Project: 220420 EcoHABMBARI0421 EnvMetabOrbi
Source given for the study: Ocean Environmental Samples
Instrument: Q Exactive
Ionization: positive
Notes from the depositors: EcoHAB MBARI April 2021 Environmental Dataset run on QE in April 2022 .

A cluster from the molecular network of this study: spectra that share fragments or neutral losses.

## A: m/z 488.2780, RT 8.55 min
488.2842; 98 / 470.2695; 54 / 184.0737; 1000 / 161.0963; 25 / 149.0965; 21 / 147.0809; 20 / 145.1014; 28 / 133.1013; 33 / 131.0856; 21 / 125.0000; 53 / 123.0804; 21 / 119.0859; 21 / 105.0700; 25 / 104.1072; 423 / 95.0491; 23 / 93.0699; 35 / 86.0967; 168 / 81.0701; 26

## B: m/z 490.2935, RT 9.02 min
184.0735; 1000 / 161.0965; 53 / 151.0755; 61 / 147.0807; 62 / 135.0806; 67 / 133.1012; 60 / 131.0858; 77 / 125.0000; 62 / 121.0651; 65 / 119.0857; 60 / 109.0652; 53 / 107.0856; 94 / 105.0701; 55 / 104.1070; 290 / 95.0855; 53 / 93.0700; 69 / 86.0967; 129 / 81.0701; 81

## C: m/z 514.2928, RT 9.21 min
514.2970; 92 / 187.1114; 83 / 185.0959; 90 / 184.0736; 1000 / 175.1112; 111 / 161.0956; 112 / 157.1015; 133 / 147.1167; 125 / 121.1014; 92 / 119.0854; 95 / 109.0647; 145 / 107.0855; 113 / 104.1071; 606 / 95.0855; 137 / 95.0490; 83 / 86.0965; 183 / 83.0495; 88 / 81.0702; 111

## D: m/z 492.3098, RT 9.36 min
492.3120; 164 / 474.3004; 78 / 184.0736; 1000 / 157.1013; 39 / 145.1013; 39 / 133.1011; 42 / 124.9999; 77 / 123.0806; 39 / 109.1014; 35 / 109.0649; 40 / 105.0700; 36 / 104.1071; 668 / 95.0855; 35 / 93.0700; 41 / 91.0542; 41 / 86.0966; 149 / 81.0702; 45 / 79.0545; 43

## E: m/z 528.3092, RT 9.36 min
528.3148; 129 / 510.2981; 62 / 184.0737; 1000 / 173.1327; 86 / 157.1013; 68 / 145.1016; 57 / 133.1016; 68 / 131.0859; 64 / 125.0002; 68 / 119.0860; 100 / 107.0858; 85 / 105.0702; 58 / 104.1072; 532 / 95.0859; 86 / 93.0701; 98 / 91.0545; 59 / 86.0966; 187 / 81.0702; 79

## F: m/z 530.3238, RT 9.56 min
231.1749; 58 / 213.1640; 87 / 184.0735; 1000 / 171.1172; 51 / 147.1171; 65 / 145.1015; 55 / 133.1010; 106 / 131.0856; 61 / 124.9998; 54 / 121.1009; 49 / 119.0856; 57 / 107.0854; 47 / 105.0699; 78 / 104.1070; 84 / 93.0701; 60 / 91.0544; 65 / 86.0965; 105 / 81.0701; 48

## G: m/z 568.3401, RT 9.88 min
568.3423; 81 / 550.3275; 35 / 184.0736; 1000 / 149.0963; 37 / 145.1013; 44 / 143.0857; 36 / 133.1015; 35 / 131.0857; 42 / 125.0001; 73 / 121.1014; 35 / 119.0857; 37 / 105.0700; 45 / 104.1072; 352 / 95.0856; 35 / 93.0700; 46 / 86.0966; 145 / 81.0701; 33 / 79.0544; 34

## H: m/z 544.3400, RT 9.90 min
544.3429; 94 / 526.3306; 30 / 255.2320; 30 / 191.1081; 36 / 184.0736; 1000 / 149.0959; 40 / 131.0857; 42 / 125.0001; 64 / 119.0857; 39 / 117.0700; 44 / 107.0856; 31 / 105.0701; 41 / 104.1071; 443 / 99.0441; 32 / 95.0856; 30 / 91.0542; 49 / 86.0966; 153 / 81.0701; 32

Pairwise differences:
H vs E: delta m/z 16.0308, +CH4
H vs B: delta m/z 54.0464, +C4H6
E vs D: delta m/z 35.9995, +C3
F vs E: delta m/z 2.0146, +H2
C vs B: delta m/z 23.9993, +C2
D vs A: delta m/z 4.0317, +H4
G vs D: delta m/z 76.0303, +C6H4

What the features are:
H: Lipid: LPC 20:4 (C28H50NO7P, [M+H]+).
E: lysophosphatidylcholine; LPC 19:5; C27H46NO7P; [M+H]+.
B: Fragments are those of a lysophosphatidylcholine. Mass fits LPC 16:3, C24H44NO7P, as [M+H]+.
D: lysophosphatidylcholine; LPC 16:2; C24H46NO7P; [M+H]+.
F: Fragments are those of a lysophosphatidylcholine. Mass fits LPC 19:4, C27H48NO7P, as [M+H]+.
C: LPC 18:5, C26H44NO7P, [M+H]+; lysophosphatidylcholine by its class-specific fragments.
A: Fragments are those of a lysophosphatidylcholine. Mass fits LPC 16:4, C24H42NO7P, as [M+H]+. The chain is known only by its carbons and double bonds.
G: [M+H]+ of LPC 22:6, C30H50NO7P (rule-based lipid annotation).
